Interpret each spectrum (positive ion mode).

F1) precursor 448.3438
strong (>30%): 430.3306 [C27H44NO3+ loss of H2O] 431.3336
medium (5-30%): 128.0672 428.3135 429.3231 432.3347
weak (<5%): 86.0965 129.0743 144.0831 155.0909 159.1167 273.2197 [C19H29O+] 446.3248 448.3444 [C27H46NO4+ precursor]
Annotation: The ion is C27H46NO4+. Class: Steroids and steroid derivatives. tR 233 s.

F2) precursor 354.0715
strong (>30%): 354.0714 [C15H14F2N3O3S+ precursor]
medium (5-30%): 110.0592 [C6H8NO+] 126.0539 [C6H8NO2+] 138.0541 [C7H8NO2+] 170.0266 185.0514 [C8H7F2N2O+]
weak (<5%): 108.0439 121.0516 136.0485 139.0607 156.0639 171.0306 306.0673 [C14H10F2N3O3+ loss of CH4S] 321.0925
Annotation: Putatively 4'-O-Demethyl pantoprazole sulfide (C15H13F2N3O3S, [M+H]+): COc1c(CSc2nc3ccc(OC(F)F)cc3[nH]2)[nH]ccc1=O. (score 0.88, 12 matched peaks). tR 204 s.

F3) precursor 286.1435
strong (>30%): 201.0542 [C12H9O3+ loss of C5H11N] 286.1431 [C17H20NO3+ precursor]
medium (5-30%): 115.0533 [C9H7+] 135.0434 [C8H7O2+] 143.0482 [C10H7O+] 171.0427 [C11H7O2+] 202.0581
weak (<5%): 84.0799 [C5H10N+ tetrahydropyridinium (piperidine type)] 112.0749 [C6H10NO+] 136.0465 151.0983 159.0438 [C10H7O2+] 173.0597
Annotation: [M+H]+ of Piperine (C17H19NO3); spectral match. O=C(C=CC=Cc1ccc2c(c1)OCO2)N1CCCCC1. Belongs to Alkaloids and derivatives. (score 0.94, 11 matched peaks). tR 296 s.

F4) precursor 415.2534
strong (>30%): 89.0589 [C4H9O2+] 133.0853 [C6H13O3+] 177.1118 [C8H17O4+] 415.2531 [C18H39O10+ precursor]
medium (5-30%): 87.0439 [C4H7O2+] 134.0897 221.1376 [C10H21O5+] 327.2002 [C14H31O8+ loss of C4H8O2] 371.2275
weak (<5%): 90.0617 131.0700 [C6H11O3+] 178.1141 265.1638 [C12H25O6+] 283.1761
Annotation: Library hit: Nonaethylene glycol; C18H38O10; [M+H]+; OCCOCCOCCOCCOCCOCCOCCOCCOCCO. Belongs to Organooxygen compounds. tR 153 s.

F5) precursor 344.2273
strong (>30%): 89.0586 [C4H9O2+] 133.0852 [C6H13O3+] 327.2004 [C14H31O8+ loss of NH3]
medium (5-30%): 177.1103 [C8H17O4+] 328.2047 344.2265 [C14H34NO8+ precursor]
weak (<5%): 134.0890 221.1384 239.1481 283.1746
Annotation: [M+NH4]+ of C14H30O8: heptaethylene glycol, OCCOCCOCCOCCOCCOCCOCCO. Class: Organooxygen compounds. tR 140 s.
Ranked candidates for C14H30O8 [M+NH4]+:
  heptaethylene glycol, OCCOCCOCCOCCOCCOCCOCCO, p=97%
  none of these, p=3%

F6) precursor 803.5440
strong (>30%): 413.2660 [C26H37O4+]
medium (5-30%): 414.2689 803.5439 [C48H76NaO8+ precursor]
weak (<5%): 355.2630 356.2653 373.2736 374.2762 391.2847 392.2860 415.2726 431.2762 605.3978 605.8990
Annotation: The ion is C48H76NaO8+. Class: Steroids and steroid derivatives. tR 302 s.

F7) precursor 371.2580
strong (>30%): 147.1162 [C11H15+] 325.2518 [C23H33O+ loss of CH2O2] 353.2479 371.2580 [C24H35O3+ precursor]
medium (5-30%): 119.0850 [C9H11+] 145.1003 [C11H13+] 148.1205 159.1157 [C12H15+] 197.1317 [C15H17+] 199.1476 [C15H19+] 213.1640 307.2419 326.2541 335.2357 [C24H31O+ loss of 2 H2O]
Annotation: The ion is C24H35O3+. Class: Steroids and steroid derivatives. tR 304 s.
Ranked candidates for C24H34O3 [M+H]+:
  CC(CCC(=O)O)C1CCC2C3C=CC4C=CCCC4(C)C3CC(=O)C12C (in silico), p=10%
  3-Oxo-5beta-chola-8(14),11-dien-24-oic Acid, CC(CCC(=O)O)C1CCC2=C3CCC4CC(=O)CCC4(C)C3C=CC21C, p=4%
  none of these, p=86%

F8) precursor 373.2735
strong (>30%): 337.2509 [C24H33O+ loss of 2 H2O] 355.2601 [C24H35O2+ loss of H2O] 371.2013 373.2744 [C24H37O3+ precursor]
medium (5-30%): 119.0784 193.1200 201.1594 213.1585 259.1707 281.1866 338.2526 356.2672 357.2726 371.1592
Annotation: The ion is C24H37O3+. Possibly formed in the source. tR 323 s.

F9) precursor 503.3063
strong (>30%): 89.0589 [C4H9O2+] 133.0851 [C6H13O3+] 177.1113 [C8H17O4+] 503.3064 [C22H47O12+ precursor]
medium (5-30%): 87.0432 [C4H7O2+] 134.0880 178.1145 221.1379 [C10H21O5+] 265.1643 309.1912 415.2532 459.2789
weak (<5%): 131.0695 [C6H11O3+] 175.0965
Annotation: Neutral formula C22H46O12 ([M+H]+); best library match undecaethylene glycol, SMILES OCCOCCOCCOCCOCCOCCOCCOCCOCCOCCOCCO. (Organic oxygen compounds > Organooxygen compounds). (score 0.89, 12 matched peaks). tR 166 s.

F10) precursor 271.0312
strong (>30%): 156.0105 [C6H6NO2S+] 271.0306 [C9H11N4O2S2+ precursor]
medium (5-30%): 92.0484 [C6H6N+] 108.0435 [C6H6NO+] 157.0135
weak (<5%): 116.0260 [C3H6N3S+] 158.0067
Annotation: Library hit: sulfamethizole; C9H10N4O2S2; [M+H]+; Cc1nnc(NS(=O)(=O)c2ccc(N)cc2)s1. Class: Benzenoids / Benzene and substituted derivatives. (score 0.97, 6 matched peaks). tR 148 s.

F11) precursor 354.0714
strong (>30%): 354.0712 [C15H14F2N3O3S+ precursor]
medium (5-30%): 110.0591 [C6H8NO+] 126.0540 [C6H8NO2+] 138.0539 [C7H8NO2+] 170.0264 185.0524 [C8H10FN2S+]
weak (<5%): 108.0434 [C6H6NO+] 136.0483 139.0585 140.0145 [C3H4F2NO3+] 171.0300 306.0665 [C14H10F2N3O3+ loss of CH4S] 320.0846 321.0902 [C15H13F2N3O3+•]
Annotation: Level 2: 4'-O-Demethyl pantoprazole sulfide | C15H13F2N3O3S | [M+H]+ | COc1c(CSc2nc3ccc(OC(F)F)cc3[nH]2)[nH]ccc1=O Regioisomers cannot be ruled out by MS2. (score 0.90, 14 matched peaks). tR 202 s.

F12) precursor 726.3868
strong (>30%): 541.2806 726.3835 [C40H47F3N9O+ precursor]
medium (5-30%): 291.1108 [C16H13N5O+•] 309.1243 343.1704 [C19H21F2N4+] 344.1707 [C15H19FN9+] 416.1936 [C23H25F3N3O+] 542.2953 583.2893 599.2925 601.2987 602.3213 [C36H41F3N4O+•] 666.3577 [C38H44F2N8O+•] 724.3619
Annotation: Formula C40H46F3N9O ([M+H]+), rings plus double bonds: 21. No structure assigned. tR 275 s.

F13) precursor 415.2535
strong (>30%): 89.0588 [C4H9O2+] 133.0849 [C6H13O3+] 177.1112 [C8H17O4+] 415.2528 [C18H39O10+ precursor]
medium (5-30%): 134.0883 221.1371 [C10H21O5+] 327.2001 [C14H31O8+ loss of C4H8O2] 371.2261 [C16H35O9+ loss of C2H4O]
weak (<5%): 87.0424 90.0626 178.1146 239.1489 265.1639 [C12H25O6+] 283.1731 [C12H27O7+]
Annotation: C18H38O10, seen as [M+H]+. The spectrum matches Nonaethylene glycol, OCCOCCOCCOCCOCCOCCOCCOCCOCCO (MSI level 2). Belongs to Organic oxygen compounds > Organooxygen compounds. tR 154 s.

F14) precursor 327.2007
strong (>30%): 89.0589 [C4H9O2+] 133.0850 [C6H13O3+] 177.1112 [C8H17O4+] 327.2005 [C14H31O8+ precursor]
medium (5-30%): 134.0875 221.1380 239.1480 [C10H23O6+ loss of C4H8O2] 283.1744 [C12H27O7+ loss of C2H4O]
weak (<5%): 90.0624 178.1137
Annotation: The ion is C14H31O8+. Class: Organooxygen compounds. tR 139 s.

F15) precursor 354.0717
strong (>30%): 354.0713 [C15H14F2N3O3S+ precursor]
medium (5-30%): 110.0598 138.0541 [C7H8NO2+] 170.0254 [C7H8NO2S+] 185.0518 [C8H7F2N2O+]
weak (<5%): 108.0439 126.0543 136.0464 139.0584 155.0012 171.0280 172.0271 186.0548 306.0684 [C14H13FN3O2S+ loss of CHFO]
Annotation: 4'-O-Demethyl pantoprazole sulfide, C15H13F2N3O3S, [M+H]+, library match (level 2). SMILES COc1c(CSc2nc3ccc(OC(F)F)cc3[nH]2)[nH]ccc1=O. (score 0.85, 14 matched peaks). tR 201 s.

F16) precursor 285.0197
strong (>30%): 156.0103 [C6H6NO2S+] 285.0174 [C10H10ClN4O2S+ precursor]
medium (5-30%): 108.0428 130.0164 [C4H5ClN3+]
weak (<5%): 92.0496 [C6H6N+] 125.0194 157.0075 167.1454 174.1249 196.1019 219.0459 221.1411 229.1604 267.9564
Annotation: Level 3: C10H9ClN4O2S | [M+H]+ | Sulfachloropyridazine or isomer | c1cc(N)ccc1S(=O)(=O)Nc1ccc(Cl)nn1. Class: Benzenoids > Benzene and substituted derivatives. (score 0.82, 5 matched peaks). tR 165 s.

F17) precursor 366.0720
strong (>30%): 366.0714 [C16H14F2N3O3S+ precursor]
medium (5-30%): 108.0433 [C6H6NO+] 165.0106 217.0235 [C8H7F2N2OS+] 348.0604 [C16H12F2N3O2S+ loss of H2O]
weak (<5%): 167.0259 185.0498 [C11H6FN2+] 200.0393 215.0074 [C8H5F2N2OS+] 216.0181 218.0260 281.0632 [C14H14FO3S+ loss of C2FN3] 298.0639 307.0383
Annotation: The ion is best explained as C16H14F2N3O3S+. tR 199 s.

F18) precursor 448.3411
strong (>30%): 430.3287 [C27H44NO3+ loss of H2O] 431.3352 [C27H45NO3+•]
medium (5-30%): 89.0584 128.0703 [C6H10NO2+] 133.0854 140.1048 161.1299 173.1386 334.0283 446.3264 448.3393 [C27H46NO4+ precursor]
weak (<5%): 273.7548 428.3236 432.3296
Annotation: The ion is C27H46NO4+. Class: Steroids and steroid derivatives. tR 224 s.

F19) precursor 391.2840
strong (>30%): 309.2570 [C23H33+ loss of CH6O4] 355.2626 373.2730 [C24H37O3+ loss of H2O]
medium (5-30%): 145.1005 [C11H13+] 147.1158 149.1315 [C11H17+] 199.1481 201.1630 [C15H21+] 215.1785 [C16H23+] 310.2602 337.2516 [C24H33O+ loss of 3 H2O] 356.2658 374.2777 391.2840 [C24H39O4+ precursor]
Annotation: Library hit: 12-Ketolithocholic acid; C24H38O4; [M+H]+; CC(CCC(=O)O)C1CCC2C3CCC4CC(O)CCC4(C)C3CC(=O)C12C. (Lipids and lipid-like molecules > Steroids and steroid derivatives). tR 303 s.

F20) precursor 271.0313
strong (>30%): 156.0104 [C6H6NO2S+] 271.0303 [C9H11N4O2S2+ precursor]
medium (5-30%): 92.0491 [C6H6N+] 108.0433 [C6H6NO+] 157.0137
weak (<5%): 116.0277 [C3H6N3S+] 158.0068
Annotation: Neutral formula C9H10N4O2S2 ([M+H]+); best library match sulfamethizole, SMILES Cc1nnc(NS(=O)(=O)c2ccc(N)cc2)s1. Class: Benzene and substituted derivatives. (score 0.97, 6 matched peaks). tR 147 s.

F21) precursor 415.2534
strong (>30%): 89.0588 [C4H9O2+] 133.0847 [C6H13O3+] 177.1113 [C8H17O4+] 415.2531 [C18H39O10+ precursor]
medium (5-30%): 87.0432 [C4H7O2+] 221.1373 [C10H21O5+] 327.2010 371.2279
weak (<5%): 90.0622 131.0698 [C6H11O3+] 134.0889 265.1669 283.1737 [C12H27O7+] 309.1887 [C14H29O7+]
Annotation: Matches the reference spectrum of Nonaethylene glycol. Formula C18H38O10, ion [M+H]+, structure O(CCOCCOCCOCCO)CCOCCOCCOCCOCCO. (Organooxygen compounds). tR 156 s.

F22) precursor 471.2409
strong (>30%): 355.2629 [C21H39O2S+] 453.2286 [C24H37O6S+ loss of H2O]
medium (5-30%): 161.1312 [C12H17+] 215.1808 [C13H27S+] 309.2596 [C20H37S+] 337.2538 [C21H37OS+] 356.2610 407.2270 408.2242 435.2180 [C24H35O5S+ loss of 2 H2O] 454.2393 455.2332 468.3083 469.3144
Annotation: The ion is C24H39O7S+. Class: Steroids and steroid derivatives. tR 239 s.

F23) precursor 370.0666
strong (>30%): 370.0650 [C15H14F2N3O4S+ precursor]
medium (5-30%): 110.0603 126.0539 [C6H8NO2+] 138.0542 [C7H8NO2+] 170.0249 [C4H6F2NO4+] 201.0466
weak (<5%): 108.0446 121.0493 [C4H9O4+] 136.0483 139.0611 [C7H9NO2+•] 156.0665 181.0386 322.0653 337.0908
Annotation: Ion C15H14F2N3O4S+, likely [M+H]+ of C15H13F2N3O4S; structure open. Class: Benzimidazoles. tR 164 s.
Ranked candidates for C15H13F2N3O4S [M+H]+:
  COc1c(CS(=O)c2nc3ccc(OC(F)F)cc3[nH]2)[nH]ccc1=O, p=30%
  COc1c(CSc2nc3cc(O)c(OC(F)F)cc3[nH]2)[nH]ccc1=O (in silico), p=3%
  none of these, p=67%

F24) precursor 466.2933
strong (>30%): 325.2712 [C20H37O3+] 326.2778 448.2814 [C22H43NO6P+ loss of H2O] 466.2923 [C22H45NO7P+ precursor]
medium (5-30%): 155.0117 199.1688 [C12H23O2+] 294.2784 [C19H36NO+] 313.2747 405.2393 [C20H38O6P+ loss of C2H7NO] 435.1408 443.1845 458.1674 459.1751 460.1645
Annotation: Level 3: LPE 17:1 | C22H44NO7P | [M+H]+. tR 338 s.

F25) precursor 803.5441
strong (>30%): 413.2661 [C26H37O4+]
medium (5-30%): 414.2699 803.5422 [C48H76NaO8+ precursor]
weak (<5%): 309.2576 356.2664 373.2734 374.2787 391.2851 392.2879 409.3133 415.2714 431.2769 605.3982
Annotation: The ion is C48H76NaO8+. Class: Steroids and steroid derivatives. tR 303 s.

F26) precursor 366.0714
strong (>30%): 366.0711 [C16H14F2N3O3S+ precursor]
medium (5-30%): 108.0435 [C6H6NO+] 217.0238 [C8H7F2N2OS+] 298.0640 [C12H13FN3O3S+ loss of C4HF]
weak (<5%): 150.0436 165.0095 [C4H3F2N2O3+] 200.0410 215.0070 218.0253 219.0230 281.0618 [C14H14FO3S+ loss of C2FN3] 307.0398 [C13H10FN3O3S+•] 330.0540 348.0605 [C16H12F2N3O2S+ loss of H2O]
Annotation: Ion formula probably C16H14F2N3O3S+. This ion alone may not settle the call. tR 199 s.

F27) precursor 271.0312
strong (>30%): 156.0104 [C6H6NO2S+] 271.0308 [C9H11N4O2S2+ precursor]
medium (5-30%): 92.0489 [C6H6N+] 108.0439 [C6H6NO+] 116.0242 157.0139
Annotation: C9H10N4O2S2, seen as [M+H]+. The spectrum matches sulfamethizole, Cc1nnc(NS(=O)(=O)c2ccc(N)cc2)s1 (MSI level 2). Compound class: Benzene and substituted derivatives. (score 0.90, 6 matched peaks). tR 146 s.

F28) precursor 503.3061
strong (>30%): 89.0588 [C4H9O2+] 133.0850 [C6H13O3+] 177.1115 [C8H17O4+] 503.3060 [C22H47O12+ precursor]
medium (5-30%): 87.0429 [C4H7O2+] 134.0887 221.1374 [C10H21O5+] 265.1640 [C12H25O6+] 309.1901 459.2774
weak (<5%): 131.0694 [C6H11O3+] 178.1151 283.1739 [C12H27O7+] 415.2537
Annotation: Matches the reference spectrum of undecaethylene glycol. Formula C22H46O12, ion [M+H]+, structure OCCOCCOCCOCCOCCOCCOCCOCCOCCOCCOCCO. Compound class: Organooxygen compounds. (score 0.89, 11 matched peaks). tR 167 s.

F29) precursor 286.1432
strong (>30%): 201.0540 [C12H9O3+ loss of C5H11N] 286.1435 [C17H20NO3+ precursor]
medium (5-30%): 115.0534 [C9H7+] 135.0437 [C8H7O2+] 143.0485 [C10H7O+] 171.0433 [C11H7O2+] 173.0588 [C11H9O2+] 202.0580
weak (<5%): 84.0795 [C5H10N+ tetrahydropyridinium (piperidine type)] 112.0746 [C6H10NO+] 116.0566 159.0445 172.0490
Annotation: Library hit: Piperine; C17H19NO3; [M+H]+; O=C(C=CC=Cc1ccc2c(c1)OCO2)N1CCCCC1. Belongs to Alkaloids and derivatives. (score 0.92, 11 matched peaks). tR 294 s.

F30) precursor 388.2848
strong (>30%): 325.2515 [C23H33O+ loss of CH5NO2] 371.2571 [C24H35O3+ loss of NH3] 388.2841 [C24H38NO3+ precursor]
medium (5-30%): 147.1150 [C11H15+] 149.1297 153.0949 165.1230 171.1121 213.1640 293.2326 [C18H31NO2+•] 307.2441 326.2555 353.2453 [C24H33O2+ loss of H2O + NH3] 372.2671
Annotation: The ion is C24H38NO3+. tR 275 s.
Ranked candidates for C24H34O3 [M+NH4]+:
  3-oxochola-4,6-dien-24-oate, CC(CCC(=O)O)C1CCC2C3C=CC4=CC(=O)CCC4(C)C3CCC12C, p=7%
  3-Oxo-5beta-chola-7,9(11)-dien-24-oic Acid, CC(CCC(=O)O)C1CCC2C3=CCC4CC(=O)CCC4(C)C3=CCC21C, p=4%
  3-Oxo-5beta-chola-7,11-dien-24-oic Acid, CC(CCC(=O)O)C1CCC2C3=CCC4CC(=O)CCC4(C)C3C=CC21C, p=3%
  none of these, p=86%

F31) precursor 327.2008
strong (>30%): 89.0588 [C4H9O2+] 133.0850 [C6H13O3+] 177.1109 [C8H17O4+] 327.2011 [C14H31O8+ precursor]
medium (5-30%): 134.0883 239.1484 [C10H23O6+ loss of C4H8O2] 283.1751
weak (<5%): 90.0618 131.0681 178.1138 195.1215 [C8H19O5+] 221.1375 [C10H21O5+] 284.1766
Annotation: The ion is C14H31O8+. Class: Organooxygen compounds. tR 140 s.

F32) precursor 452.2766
strong (>30%): 311.2577 452.2759 [C21H43NO7P+ precursor]
medium (5-30%): 238.2302 280.2619 [C18H34NO+] 312.2609 391.2235 [C19H36O6P+ loss of C2H7NO] 434.2577
weak (<5%): 111.1169 [C8H15+] 155.0041 173.0171 219.2125 237.2299 335.2232 387.1437
Annotation: Level 3: LPE 16:1 | C21H42NO7P | [M+H]+. tR 326 s.

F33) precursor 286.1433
strong (>30%): 201.0542 [C12H9O3+ loss of C5H11N] 286.1430 [C17H20NO3+ precursor]
medium (5-30%): 115.0537 [C9H7+] 135.0433 [C8H7O2+] 143.0490 [C10H7O+] 171.0435 [C11H7O2+] 202.0581
weak (<5%): 112.0751 [C6H10NO+] 136.0451 144.0504 151.0988 159.0437 [C10H7O2+] 173.0591 [C11H9O2+]
Annotation: [M+H]+, C17H19NO3, O=C(C=CC=Cc1ccc2c(c1)OCO2)N1CCCCC1, Piperine [level 2]. Belongs to Alkaloids and derivatives. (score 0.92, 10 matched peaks). tR 295 s.

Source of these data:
Source: Homo sapiens
Mass spectrometer: maXis impact HD
Material: stool (fecal swab)
Extract: 90% ethanol-water
Method: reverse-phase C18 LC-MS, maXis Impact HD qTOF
Project: American Gut Phase 1 - Metabolomics
MassIVE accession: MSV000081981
